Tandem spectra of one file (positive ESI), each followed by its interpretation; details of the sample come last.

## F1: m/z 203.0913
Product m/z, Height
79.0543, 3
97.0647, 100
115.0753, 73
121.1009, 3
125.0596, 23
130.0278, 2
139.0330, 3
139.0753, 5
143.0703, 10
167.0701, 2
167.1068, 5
The ion is C9H15O5+. Retention 199 s.
Assigned peaks: 143.0703 = C7H11O3+ (loss of C2H4O2); 139.0753 = C8H11O2+ (loss of CH2O2 + H2O); 125.0596 = C7H9O2+ (loss of C2H6O3); 115.0753 = C6H11O2+ (loss of C3H4O3); 97.0647 = C6H9O+ (loss of C3H6O4)

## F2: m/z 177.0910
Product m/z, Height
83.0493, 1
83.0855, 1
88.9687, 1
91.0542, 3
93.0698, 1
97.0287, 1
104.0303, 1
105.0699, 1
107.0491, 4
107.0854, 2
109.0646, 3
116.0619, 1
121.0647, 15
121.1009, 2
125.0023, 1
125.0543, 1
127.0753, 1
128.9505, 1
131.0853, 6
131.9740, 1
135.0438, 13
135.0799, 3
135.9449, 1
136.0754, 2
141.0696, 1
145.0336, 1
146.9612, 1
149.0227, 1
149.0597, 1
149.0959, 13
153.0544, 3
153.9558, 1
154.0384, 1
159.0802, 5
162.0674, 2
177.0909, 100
The ion is C11H13O2+. Retention 212 s.
Assigned peaks: 177.0909 = precursor; 162.0674 = C10H10O2+•; 159.0802 = C11H11O+ (loss of H2O); 149.0959 = C10H13O+ (loss of CO); 149.0597 = C9H9O2+ (loss of C2H4); 135.0799 = C9H11O+ (loss of C2H2O); 135.0438 = C8H7O2+ (loss of C3H6); 131.0853 = C10H11+ (loss of CH2O2); 127.0753 = C7H11O2+ (loss of C4H2); 121.1009 = C9H13+ (loss of C2O2); 121.0647 = C8H9O+ (loss of C3H4O); 109.0646 = C7H9O+ (loss of C4H4O); 107.0854 = C8H11+ (loss of C3H2O2); 107.0491 = C7H7O+ (loss of C4H6O); 97.0287 = C5H5O2+ (loss of C6H8); 93.0698 = C7H9+ (loss of C4H4O2); 91.0542 = C7H7+ (loss of C4H6O2); 83.0493 = C5H7O+ (loss of C6H6O)

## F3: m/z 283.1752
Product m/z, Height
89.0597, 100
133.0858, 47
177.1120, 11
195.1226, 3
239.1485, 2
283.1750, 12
[M+H]+ of Hexaethylene glycol (C12H26O7); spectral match. OCCOCCOCCOCCOCCOCCO. (Organooxygen compounds). Retention 173 s.
Assigned peaks: 283.1750 = precursor; 239.1485 = C10H23O6+ (loss of C2H4O); 195.1226 = C8H19O5+ (loss of C4H8O2); 177.1120 = C8H17O4+ (loss of C4H10O3); 133.0858 = C6H13O3+ (loss of C6H14O4); 89.0597 = C4H9O2+ (loss of C8H18O5)

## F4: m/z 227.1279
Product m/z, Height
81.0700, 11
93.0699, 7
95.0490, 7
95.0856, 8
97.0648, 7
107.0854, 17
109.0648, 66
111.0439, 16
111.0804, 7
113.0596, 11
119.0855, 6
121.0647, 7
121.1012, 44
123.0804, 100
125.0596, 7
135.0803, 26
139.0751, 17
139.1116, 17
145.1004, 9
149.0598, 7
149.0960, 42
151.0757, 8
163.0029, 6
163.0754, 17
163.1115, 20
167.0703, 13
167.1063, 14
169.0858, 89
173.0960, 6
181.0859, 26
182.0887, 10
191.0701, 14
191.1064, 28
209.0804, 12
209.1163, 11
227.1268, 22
The ion is C12H19O4+. Retention 211 s.
Assigned peaks: 227.1268 = precursor; 209.1163 = C12H17O3+ (loss of H2O); 191.1064 = C12H15O2+ (loss of 2 H2O); 181.0859 = C10H13O3+ (loss of C2H6O); 173.0960 = C12H13O+ (loss of 3 H2O); 169.0858 = C9H13O3+ (loss of C3H6O); 167.1063 = C10H15O2+ (loss of C2H4O2); 167.0703 = C9H11O3+ (loss of C3H8O); 163.1115 = C11H15O+ (loss of CH2O2 + H2O); 163.0754 = C10H11O2+ (loss of C2H8O2); 151.0757 = C9H11O2+ (loss of C3H8O2); 149.0960 = C10H13O+ (loss of C2H6O3); 149.0598 = C9H9O2+ (loss of C3H10O2); 145.1004 = C11H13+ (loss of CH6O4); 139.1116 = C9H15O+ (loss of C3H4O3); 139.0751 = C8H11O2+ (loss of C4H8O2); 135.0803 = C9H11O+ (loss of C3H8O3); 125.0596 = C7H9O2+ (loss of C5H10O2); 121.1012 = C9H13+ (loss of C3H6O4); 121.0647 = C8H9O+ (loss of C4H10O3); 119.0855 = C9H11+ (loss of C3H8O4); 113.0596 = C6H9O2+ (loss of C6H10O2); 111.0804 = C7H11O+ (loss of C5H8O3); 111.0439 = C6H7O2+ (loss of C6H12O2); 109.0648 = C7H9O+ (loss of C5H10O3); 107.0854 = C8H11+ (loss of C4H8O4); 97.0648 = C6H9O+ (loss of C6H10O3); 95.0856 = C7H11+ (loss of C5H8O4); 95.0490 = C6H7O+ (loss of C6H12O3); 93.0699 = C7H9+ (loss of C5H10O4); 81.0700 = C6H9+ (loss of C6H10O4)

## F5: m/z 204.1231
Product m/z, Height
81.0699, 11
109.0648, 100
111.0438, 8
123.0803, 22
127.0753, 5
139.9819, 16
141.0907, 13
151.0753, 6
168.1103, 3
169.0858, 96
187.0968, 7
The ion is C9H18NO4+. Likely class: Lactones. Retention 186 s.
Assigned peaks: 187.0968 = C9H15O4+ (loss of NH3); 169.0858 = C9H13O3+ (loss of H2O + NH3); 151.0753 = C9H11O2+ (loss of 2 H2O + NH3); 141.0907 = C8H13O2+ (loss of CH5NO2); 127.0753 = C7H11O2+ (loss of C2H7NO2); 111.0438 = C6H7O2+ (loss of C3H11NO2); 109.0648 = C7H9O+ (loss of C2H9NO3); 81.0699 = C6H9+ (loss of C3H9NO4)

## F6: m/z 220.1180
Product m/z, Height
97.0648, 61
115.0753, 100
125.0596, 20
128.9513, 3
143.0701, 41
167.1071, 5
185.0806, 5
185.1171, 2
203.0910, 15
The ion is C9H18NO5+. Retention 200 s.
Assigned peaks: 203.0910 = C9H15O5+ (loss of NH3); 185.0806 = C9H13O4+ (loss of H2O + NH3); 143.0701 = C7H11O3+ (loss of C2H7NO2); 125.0596 = C7H9O2+ (loss of C2H9NO3); 115.0753 = C6H11O2+ (loss of C3H7NO3); 97.0648 = C6H9O+ (loss of C3H9NO4)

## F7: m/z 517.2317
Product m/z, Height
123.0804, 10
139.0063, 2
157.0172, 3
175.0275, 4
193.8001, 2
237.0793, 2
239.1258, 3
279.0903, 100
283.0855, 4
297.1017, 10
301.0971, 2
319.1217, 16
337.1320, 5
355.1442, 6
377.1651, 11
Unknown. Retention 203 s.

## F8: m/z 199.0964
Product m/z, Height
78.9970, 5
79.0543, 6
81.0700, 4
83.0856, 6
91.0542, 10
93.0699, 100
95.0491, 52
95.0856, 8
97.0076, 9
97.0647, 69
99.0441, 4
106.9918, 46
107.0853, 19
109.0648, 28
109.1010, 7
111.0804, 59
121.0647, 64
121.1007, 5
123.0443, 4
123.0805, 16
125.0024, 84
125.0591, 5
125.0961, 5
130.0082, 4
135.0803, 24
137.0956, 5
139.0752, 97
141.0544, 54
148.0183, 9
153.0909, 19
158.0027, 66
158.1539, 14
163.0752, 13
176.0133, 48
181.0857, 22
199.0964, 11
The ion is C10H15O4+. Retention 191 s.
Assigned peaks: 199.0964 = precursor; 181.0857 = C10H13O3+ (loss of H2O); 163.0752 = C10H11O2+ (loss of 2 H2O); 153.0909 = C9H13O2+ (loss of CH2O2); 141.0544 = C7H9O3+ (loss of C3H6O); 139.0752 = C8H11O2+ (loss of C2H4O2); 137.0956 = C9H13O+ (loss of CH2O3); 135.0803 = C9H11O+ (loss of CH2O2 + H2O); 125.0961 = C8H13O+ (loss of C2H2O3); 125.0591 = C7H9O2+ (loss of C3H6O2); 121.1007 = C9H13+ (loss of CH2O4); 121.0647 = C8H9O+ (loss of C2H6O3); 111.0804 = C7H11O+ (loss of C3H4O3); 109.1010 = C8H13+ (loss of C2H2O4); 109.0648 = C7H9O+ (loss of C3H6O3); 107.0853 = C8H11+ (loss of C2H4O4); 97.0647 = C6H9O+ (loss of C4H6O3); 95.0856 = C7H11+ (loss of C3H4O4); 95.0491 = C6H7O+ (loss of C4H8O3); 93.0699 = C7H9+ (loss of C3H6O4); 91.0542 = C7H7+ (loss of C3H8O4); 83.0856 = C6H11+ (loss of C4H4O4); 81.0700 = C6H9+ (loss of C4H6O4); 79.0543 = C6H7+ (loss of C4H8O4)

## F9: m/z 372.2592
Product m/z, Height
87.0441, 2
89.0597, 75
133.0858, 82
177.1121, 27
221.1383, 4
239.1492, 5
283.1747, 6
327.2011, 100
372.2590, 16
Ion C16H38NO8+, likely [M+NH4]+ of C16H34O8; structure open. Likely class: Organooxygen compounds. Retention 197 s.
Assigned peaks: 372.2590 = precursor; 327.2011 = C14H31O8+ (loss of C2H7N); 283.1747 = C12H27O7+ (loss of C4H11NO); 239.1492 = C10H23O6+ (loss of C6H15NO2); 177.1121 = C8H17O4+ (loss of C8H21NO4); 133.0858 = C6H13O3+; 89.0597 = C4H9O2+
Chance of each structure for C16H34O8 [M+NH4]+: 0.20 CCOCCOCCOCCOCCOCCOCCOCCO; 0.80 other

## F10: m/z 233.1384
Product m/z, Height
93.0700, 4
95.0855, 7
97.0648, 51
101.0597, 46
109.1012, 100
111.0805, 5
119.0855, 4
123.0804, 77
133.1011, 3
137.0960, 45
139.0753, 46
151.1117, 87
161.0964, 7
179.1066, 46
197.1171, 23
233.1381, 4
Ion C11H21O5+, likely [M+H]+ of C11H20O5; structure open. Retention 180 s.
Assigned peaks: 233.1381 = precursor; 197.1171 = C11H17O3+ (loss of 2 H2O); 179.1066 = C11H15O2+ (loss of 3 H2O); 161.0964 = C11H13O+ (loss of H8O4); 151.1117 = C10H15O+ (loss of CH6O4); 139.0753 = C8H11O2+ (loss of C3H10O3); 137.0960 = C9H13O+ (loss of C2H8O4); 111.0805 = C7H11O+ (loss of C4H10O4); 109.1012 = C8H13+ (loss of C3H8O5); 101.0597 = C5H9O2+ (loss of C6H12O3); 97.0648 = C6H9O+ (loss of C5H12O4); 95.0855 = C7H11+ (loss of C4H10O5); 93.0700 = C7H9+ (loss of C4H12O5)

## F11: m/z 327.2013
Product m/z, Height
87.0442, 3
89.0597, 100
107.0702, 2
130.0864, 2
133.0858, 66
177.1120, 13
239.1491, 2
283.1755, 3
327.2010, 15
The ion is C14H31O8+. Likely class: Organooxygen compounds. Retention 198 s.
Assigned peaks: 327.2010 = precursor; 177.1120 = C8H17O4+ (loss of C6H14O4); 133.0858 = C6H13O3+ (loss of C8H18O5); 89.0597 = C4H9O2+

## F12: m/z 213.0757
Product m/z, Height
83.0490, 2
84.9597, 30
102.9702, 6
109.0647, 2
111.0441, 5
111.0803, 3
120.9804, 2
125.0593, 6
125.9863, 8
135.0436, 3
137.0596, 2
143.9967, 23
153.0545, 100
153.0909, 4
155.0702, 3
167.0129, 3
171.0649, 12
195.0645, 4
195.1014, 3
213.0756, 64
Ion C10H13O5+, likely [M+H]+ of C10H12O5; structure open. Retention 207 s.
Assigned peaks: 213.0756 = precursor; 195.0645 = C10H11O4+ (loss of H2O); 171.0649 = C8H11O4+ (loss of C2H2O); 153.0545 = C8H9O3+ (loss of C2H4O2); 125.0593 = C7H9O2+ (loss of C3H4O3); 111.0441 = C6H7O2+ (loss of C4H6O3)
Chance of each structure for C10H12O5 [M+H]+: 0.36 Asperlin, CC(=O)OC1C=CC(=O)OC1C1OC1C; 0.04 (5-oxo-4,10-dioxatricyclo[5.2.1.02,6]decan-8-yl) acetate, CC(=O)OC1CC2OC1C1C(=O)OCC21; 0.03 CC(=O)OC1CC2OC(=O)CC2C1C=O; 0.57 other

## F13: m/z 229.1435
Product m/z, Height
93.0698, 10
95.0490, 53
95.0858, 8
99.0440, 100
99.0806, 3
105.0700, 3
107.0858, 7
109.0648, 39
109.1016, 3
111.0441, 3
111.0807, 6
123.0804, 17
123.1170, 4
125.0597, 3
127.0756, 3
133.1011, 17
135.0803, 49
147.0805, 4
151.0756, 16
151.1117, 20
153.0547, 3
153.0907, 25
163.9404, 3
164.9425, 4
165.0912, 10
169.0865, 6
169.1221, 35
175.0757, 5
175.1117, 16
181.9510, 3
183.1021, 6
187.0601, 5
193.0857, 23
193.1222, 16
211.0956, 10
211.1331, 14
Ion C12H21O4+, likely [M+H]+ of C12H20O4; structure open. Retention 208 s.
Assigned peaks: 211.1331 = C12H19O3+ (loss of H2O); 193.1222 = C12H17O2+ (loss of 2 H2O); 183.1021 = C10H15O3+ (loss of C2H6O); 175.1117 = C12H15O+ (loss of 3 H2O); 169.1221 = C10H17O2+ (loss of C2H4O2); 169.0865 = C9H13O3+ (loss of C3H8O); 165.0912 = C10H13O2+ (loss of C2H8O2); 153.0907 = C9H13O2+ (loss of C3H8O2); 151.1117 = C10H15O+ (loss of C2H6O3); 151.0756 = C9H11O2+ (loss of C3H10O2); 147.0805 = C10H11O+ (loss of C2H10O3); 135.0803 = C9H11O+ (loss of C3H10O3); 133.1011 = C10H13+ (loss of C2H8O4); 123.1170 = C9H15+ (loss of C3H6O4); 111.0807 = C7H11O+ (loss of C5H10O3); 109.0648 = C7H9O+ (loss of C5H12O3); 107.0858 = C8H11+ (loss of C4H10O4); 99.0440 = C5H7O2+ (loss of C7H14O2); 95.0858 = C7H11+ (loss of C5H10O4); 95.0490 = C6H7O+ (loss of C6H14O3); 93.0698 = C7H9+ (loss of C5H12O4)

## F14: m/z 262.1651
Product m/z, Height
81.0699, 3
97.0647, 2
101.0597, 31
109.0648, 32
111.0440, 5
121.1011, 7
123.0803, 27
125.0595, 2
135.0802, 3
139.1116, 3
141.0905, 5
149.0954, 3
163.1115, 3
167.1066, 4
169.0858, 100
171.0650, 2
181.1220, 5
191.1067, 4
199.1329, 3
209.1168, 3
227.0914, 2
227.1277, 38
Ion C12H24NO5+, likely [M+NH4]+ of C12H20O5; structure open. Retention 210 s.
Assigned peaks: 227.1277 = C12H19O4+ (loss of H2O + NH3); 181.1220 = C11H17O2+ (loss of CH7NO3); 169.0858 = C9H13O3+ (loss of C3H11NO2); 167.1066 = C10H15O2+ (loss of C2H9NO3); 141.0905 = C8H13O2+ (loss of C4H11NO3); 121.1011 = C9H13+ (loss of C3H11NO5); 111.0440 = C6H7O2+ (loss of C6H17NO3); 109.0648 = C7H9O+ (loss of C5H15NO4); 101.0597 = C5H9O2+ (loss of C7H15NO3)

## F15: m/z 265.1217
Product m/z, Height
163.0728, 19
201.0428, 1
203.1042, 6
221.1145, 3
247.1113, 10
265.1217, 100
Unassigned. Retention 192 s.

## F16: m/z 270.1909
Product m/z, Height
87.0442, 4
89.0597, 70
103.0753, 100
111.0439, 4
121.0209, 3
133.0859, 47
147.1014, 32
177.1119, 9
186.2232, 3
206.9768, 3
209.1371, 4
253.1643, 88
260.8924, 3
[M+NH4]+ of C11H24O6: 2,5,8,11,14-Pentaoxahexadecan-16-ol, COCCOCCOCCOCCOCCO. Likely class: Organooxygen compounds. Retention 196 s.
Assigned peaks: 253.1643 = C11H25O6+ (loss of NH3); 177.1119 = C8H17O4+ (loss of C3H11NO2); 147.1014 = C7H15O3+ (loss of C4H13NO3); 133.0859 = C6H13O3+ (loss of C5H15NO3); 111.0439 = C6H7O2+ (loss of C5H21NO4); 103.0753 = C5H11O2+ (loss of C6H17NO4); 89.0597 = C4H9O2+ (loss of C7H19NO4); 87.0442 = C4H7O2+ (loss of C7H21NO4)
Chance of each structure for C11H24O6 [M+NH4]+: 0.95 2,5,8,11,14-Pentaoxahexadecan-16-ol, COCCOCCOCCOCCOCCO; 0.05 other

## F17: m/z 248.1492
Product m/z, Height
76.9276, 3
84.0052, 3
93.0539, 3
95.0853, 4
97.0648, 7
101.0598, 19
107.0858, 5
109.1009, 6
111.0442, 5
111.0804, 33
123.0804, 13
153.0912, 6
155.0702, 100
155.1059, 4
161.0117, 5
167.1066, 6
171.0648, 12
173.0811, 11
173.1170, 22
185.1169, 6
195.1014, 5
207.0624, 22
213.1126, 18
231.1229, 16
Tentative composition C11H22NO5+. Retention 204 s.
Assigned peaks: 231.1229 = C11H19O5+ (loss of NH3); 213.1126 = C11H17O4+ (loss of H2O + NH3); 195.1014 = C11H15O3+ (loss of 2 H2O + NH3); 185.1169 = C10H17O3+ (loss of CH5NO2); 173.1170 = C9H17O3+ (loss of C2H5NO2); 173.0811 = C8H13O4+ (loss of C3H9NO); 171.0648 = C8H11O4+ (loss of C3H11NO); 167.1066 = C10H15O2+ (loss of CH7NO3); 155.0702 = C8H11O3+ (loss of C3H11NO2); 153.0912 = C9H13O2+ (loss of C2H9NO3); 111.0804 = C7H11O+ (loss of C4H11NO4); 111.0442 = C6H7O2+ (loss of C5H15NO3); 109.1009 = C8H13+ (loss of C3H9NO5); 107.0858 = C8H11+ (loss of C3H11NO5); 101.0598 = C5H9O2+ (loss of C6H13NO3); 97.0648 = C6H9O+ (loss of C5H13NO4)

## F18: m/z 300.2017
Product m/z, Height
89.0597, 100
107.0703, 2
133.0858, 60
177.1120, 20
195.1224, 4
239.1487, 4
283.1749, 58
[M+NH4]+ of C12H26O7: Hexaethylene glycol, OCCOCCOCCOCCOCCOCCO. Likely class: Organooxygen compounds. Retention 172 s.
Assigned peaks: 283.1749 = C12H27O7+ (loss of NH3); 133.0858 = C6H13O3+ (loss of C6H17NO4); 89.0597 = C4H9O2+
Chance of each structure for C12H26O7 [M+NH4]+: 0.95 Hexaethylene glycol, OCCOCCOCCOCCOCCOCCO; 0.05 other

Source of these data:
Mass spectrometer: Q Exactive
Study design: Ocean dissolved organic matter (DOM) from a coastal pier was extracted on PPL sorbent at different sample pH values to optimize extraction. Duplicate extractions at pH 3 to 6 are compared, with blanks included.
Run type: blank
Study: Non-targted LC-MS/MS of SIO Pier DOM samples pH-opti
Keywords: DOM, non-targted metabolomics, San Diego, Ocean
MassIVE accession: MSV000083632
